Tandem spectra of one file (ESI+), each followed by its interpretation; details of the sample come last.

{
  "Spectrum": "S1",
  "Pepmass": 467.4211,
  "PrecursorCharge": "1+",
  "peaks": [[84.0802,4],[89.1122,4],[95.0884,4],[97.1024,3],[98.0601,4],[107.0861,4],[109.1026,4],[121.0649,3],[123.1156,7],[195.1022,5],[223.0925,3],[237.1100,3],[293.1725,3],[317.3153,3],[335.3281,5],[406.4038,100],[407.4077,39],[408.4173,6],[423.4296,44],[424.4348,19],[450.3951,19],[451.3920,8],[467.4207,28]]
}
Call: The ion is C28H55N2O3+. (p = 0.97). RT 7.6 min.
Fragment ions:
  195.1022: C11H15O3+
  406.4038: C27H52NO+ (CH3NO2 lost)
  450.3951: C28H52NO3+ (NH3 lost)
  451.3920: C27H51N2O3+ (CH4 lost)
  467.4207: C28H55N2O3+ (precursor)

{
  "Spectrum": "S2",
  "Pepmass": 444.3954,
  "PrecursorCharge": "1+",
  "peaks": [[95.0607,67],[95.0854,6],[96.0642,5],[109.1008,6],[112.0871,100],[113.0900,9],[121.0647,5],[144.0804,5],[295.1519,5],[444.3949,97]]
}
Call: Ion C28H50N3O+, likely [M+H]+ of C28H49N3O; structure open. (p = 0.81). RT 7.6 min.
Fragment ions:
  95.0607: C5H7N2+
  95.0854: C7H11+
  109.1008: C8H13+
  112.0871: C5H10N3+
  121.0647: C8H9O+
  144.0804: C10H10N+
  444.3949: C28H50N3O+ (precursor)
Structure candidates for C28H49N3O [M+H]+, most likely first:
  CCCCCC=CCC=CCCCCCCCCCCCCC(=O)NCCc1ncc[nH]1 (in silico), p=11%
  something else, p=89%

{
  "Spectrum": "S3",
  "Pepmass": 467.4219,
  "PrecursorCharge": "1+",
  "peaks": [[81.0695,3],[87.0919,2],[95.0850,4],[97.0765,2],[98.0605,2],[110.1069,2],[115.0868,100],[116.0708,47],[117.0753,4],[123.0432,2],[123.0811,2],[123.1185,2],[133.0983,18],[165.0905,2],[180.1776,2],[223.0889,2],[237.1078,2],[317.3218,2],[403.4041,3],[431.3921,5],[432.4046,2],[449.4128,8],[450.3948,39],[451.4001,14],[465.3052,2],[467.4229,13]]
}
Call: Ion C28H55N2O3+, likely [M+H]+ of C28H54N2O3; structure open. Likely class: Carboxylic acids and derivatives. (p = 0.98). RT 7.7 min.
Fragment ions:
  95.0850: C7H11+
  115.0868: C5H11N2O+
  116.0708: C5H10NO2+
  133.0983: C5H13N2O2+
  449.4128: C28H53N2O2+ (H2O lost)
  450.3948: C28H52NO3+ (NH3 lost)
  467.4229: C28H55N2O3+ (precursor)

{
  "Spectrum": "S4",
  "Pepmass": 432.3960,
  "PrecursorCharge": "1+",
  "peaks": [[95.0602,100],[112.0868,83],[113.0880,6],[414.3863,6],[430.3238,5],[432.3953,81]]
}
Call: Ion C27H50N3O+, likely [M+H]+ of C27H49N3O; structure open. Likely class: Fatty Acyls. (p = 0.99). RT 7.7 min.
Fragment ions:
  95.0602: C5H7N2+
  112.0868: C5H10N3+
  414.3863: C27H48N3+ (H2O lost)
  432.3953: C27H50N3O+ (precursor)
Structure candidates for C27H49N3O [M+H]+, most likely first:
  CCCCCCCCCCC=CCCCCCCCCCC(=O)NCCc1ncc[nH]1 (in silico), p=9%
  something else, p=91%

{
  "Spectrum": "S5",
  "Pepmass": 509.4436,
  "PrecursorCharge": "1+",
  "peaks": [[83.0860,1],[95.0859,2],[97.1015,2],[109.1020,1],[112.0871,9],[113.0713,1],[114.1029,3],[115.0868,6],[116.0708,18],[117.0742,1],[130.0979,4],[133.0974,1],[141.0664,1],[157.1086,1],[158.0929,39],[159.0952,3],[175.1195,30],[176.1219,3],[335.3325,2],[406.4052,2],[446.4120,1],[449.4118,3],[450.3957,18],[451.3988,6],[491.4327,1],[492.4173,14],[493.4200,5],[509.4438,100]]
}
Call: The ion is C29H57N4O3+. Likely class: Carboxylic acids and derivatives. (p = 1.00). RT 7.8 min.
Fragment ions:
  97.1015: C7H13+
  112.0871: C5H10N3+
  114.1029: C5H12N3+
  115.0868: C5H11N2O+
  116.0708: C5H10NO2+
  130.0979: C5H12N3O+
  158.0929: C6H12N3O2+
  175.1195: C6H15N4O2+
  335.3325: C23H43O+ (C6H14N4O2 lost)
  406.4052: C27H52NO+ (C2H5N3O2 lost)
  449.4118: C28H53N2O2+ (CH4N2O lost)
  450.3957: C28H52NO3+ (CH5N3 lost)
  492.4173: C29H54N3O3+ (NH3 lost)
  509.4438: C29H57N4O3+ (precursor)

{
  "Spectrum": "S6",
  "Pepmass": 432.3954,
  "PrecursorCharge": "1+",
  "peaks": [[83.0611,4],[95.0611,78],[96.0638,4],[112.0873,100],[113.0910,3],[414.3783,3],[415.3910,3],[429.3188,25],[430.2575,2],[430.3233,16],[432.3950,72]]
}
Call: Ion C27H50N3O+, likely [M+H]+ of C27H49N3O; structure open. Likely class: Fatty Acyls. (p = 0.99). RT 7.8 min.
Fragment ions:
  83.0611: C4H7N2+
  95.0611: C5H7N2+
  112.0873: C5H10N3+
  432.3950: C27H50N3O+ (precursor)
Structure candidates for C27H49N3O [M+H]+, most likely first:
  CCCCCCCCCCC=CCCCCCCCCCC(=O)NCCc1ncc[nH]1 (in silico), p=9%
  something else, p=91%

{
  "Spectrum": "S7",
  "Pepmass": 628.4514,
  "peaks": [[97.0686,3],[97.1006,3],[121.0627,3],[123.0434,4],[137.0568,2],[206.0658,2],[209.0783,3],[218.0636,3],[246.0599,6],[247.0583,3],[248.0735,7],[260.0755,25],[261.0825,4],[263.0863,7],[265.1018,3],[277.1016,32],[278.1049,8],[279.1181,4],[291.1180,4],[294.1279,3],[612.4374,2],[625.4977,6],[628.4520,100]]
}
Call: No confident match or formula. RT 8.0 min.

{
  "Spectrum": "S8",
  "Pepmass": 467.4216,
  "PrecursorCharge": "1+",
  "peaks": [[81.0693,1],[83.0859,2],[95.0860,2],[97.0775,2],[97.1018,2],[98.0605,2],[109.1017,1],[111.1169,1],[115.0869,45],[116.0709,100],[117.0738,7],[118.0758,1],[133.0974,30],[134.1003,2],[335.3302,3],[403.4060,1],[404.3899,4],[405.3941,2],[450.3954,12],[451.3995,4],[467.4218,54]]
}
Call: The ion is C28H55N2O3+. Likely class: Carboxylic acids and derivatives. (p = 1.00). RT 8.2 min.
Fragment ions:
  115.0869: C5H11N2O+
  116.0709: C5H10NO2+
  133.0974: C5H13N2O2+
  450.3954: C28H52NO3+ (NH3 lost)
  467.4218: C28H55N2O3+ (precursor)

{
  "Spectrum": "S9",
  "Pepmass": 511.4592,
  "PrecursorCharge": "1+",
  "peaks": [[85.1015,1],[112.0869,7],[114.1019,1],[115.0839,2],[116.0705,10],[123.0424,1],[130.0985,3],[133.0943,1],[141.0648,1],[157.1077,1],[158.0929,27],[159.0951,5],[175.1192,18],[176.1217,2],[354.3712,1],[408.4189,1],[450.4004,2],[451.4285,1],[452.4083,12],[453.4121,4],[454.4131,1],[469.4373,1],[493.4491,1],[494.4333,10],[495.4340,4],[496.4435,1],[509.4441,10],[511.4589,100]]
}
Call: Ion C29H59N4O3+, likely [M+H]+ of C29H58N4O3; structure open. Likely class: Carboxylic acids and derivatives. (p = 0.98). RT 8.2 min.
Fragment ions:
  85.1015: C6H13+
  112.0869: C5H10N3+
  114.1019: C5H12N3+
  116.0705: C5H10NO2+
  130.0985: C5H12N3O+
  158.0929: C6H12N3O2+
  175.1192: C6H15N4O2+
  451.4285: C28H55N2O2+ (CH4N2O lost)
  494.4333: C29H56N3O3+ (NH3 lost)
  511.4589: C29H59N4O3+ (precursor)
Structure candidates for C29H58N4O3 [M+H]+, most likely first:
  Arg-C23:0, CCCCCCCCCCCCCCCCCCCCCCC(=O)NC(CCCNC(=N)N)C(=O)O (in silico), p=11%
  something else, p=89%

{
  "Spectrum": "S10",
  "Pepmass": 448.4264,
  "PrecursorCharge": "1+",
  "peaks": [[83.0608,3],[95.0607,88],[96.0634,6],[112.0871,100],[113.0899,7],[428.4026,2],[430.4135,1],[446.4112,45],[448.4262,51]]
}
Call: Ion C28H54N3O+, likely [M+H]+ of C28H53N3O; structure open. Likely class: Fatty Acyls. (p = 0.98). RT 8.4 min.
Fragment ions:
  95.0607: C5H7N2+
  112.0871: C5H10N3+
  448.4262: C28H54N3O+ (precursor)
Structure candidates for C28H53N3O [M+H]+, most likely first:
  histamine-C23:0, CCCCCCCCCCCCCCCCCCCCCCC(=O)NCCc1ncc[nH]1, p=10%
  something else, p=90%

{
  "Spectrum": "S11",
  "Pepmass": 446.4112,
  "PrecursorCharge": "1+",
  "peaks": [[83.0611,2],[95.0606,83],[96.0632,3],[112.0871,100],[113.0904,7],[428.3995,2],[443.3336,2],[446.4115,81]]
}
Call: Ion C28H52N3O+, likely [M+H]+ of C28H51N3O; structure open. Likely class: Fatty Acyls. (p = 0.99). RT 8.5 min.
Fragment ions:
  95.0606: C5H7N2+
  112.0871: C5H10N3+
  446.4115: C28H52N3O+ (precursor)
Structure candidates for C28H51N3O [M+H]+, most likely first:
  C=CCCCCCCCCCCCCCCCCCCCCC(=O)NCCc1ncc[nH]1 (in silico), p=19%
  something else, p=81%

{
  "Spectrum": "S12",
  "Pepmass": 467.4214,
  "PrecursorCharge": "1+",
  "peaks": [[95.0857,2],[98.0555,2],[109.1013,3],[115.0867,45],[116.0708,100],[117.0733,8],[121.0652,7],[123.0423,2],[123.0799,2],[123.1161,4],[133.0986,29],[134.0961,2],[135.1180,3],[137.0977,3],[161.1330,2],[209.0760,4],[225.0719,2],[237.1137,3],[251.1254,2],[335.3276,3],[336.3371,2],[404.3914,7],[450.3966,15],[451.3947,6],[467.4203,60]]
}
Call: Ion C28H55N2O3+, likely [M+H]+ of C28H54N2O3; structure open. Likely class: Carboxylic acids and derivatives. (p = 0.99). RT 8.7 min.
Fragment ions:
  115.0867: C5H11N2O+
  116.0708: C5H10NO2+
  121.0652: C8H9O+
  450.3966: C28H52NO3+ (NH3 lost)
  467.4203: C28H55N2O3+ (precursor)

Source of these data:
Instrument: maXis
Sample: material: synthetic N-acyl amide mixture from C23:1 fatty acid; method: LC-MS/MS positive mode, maXis Q-ToF; run type: standard
Study: Synthetic mixtures of acyl amides
Tags: acyl amides, lipid
MassIVE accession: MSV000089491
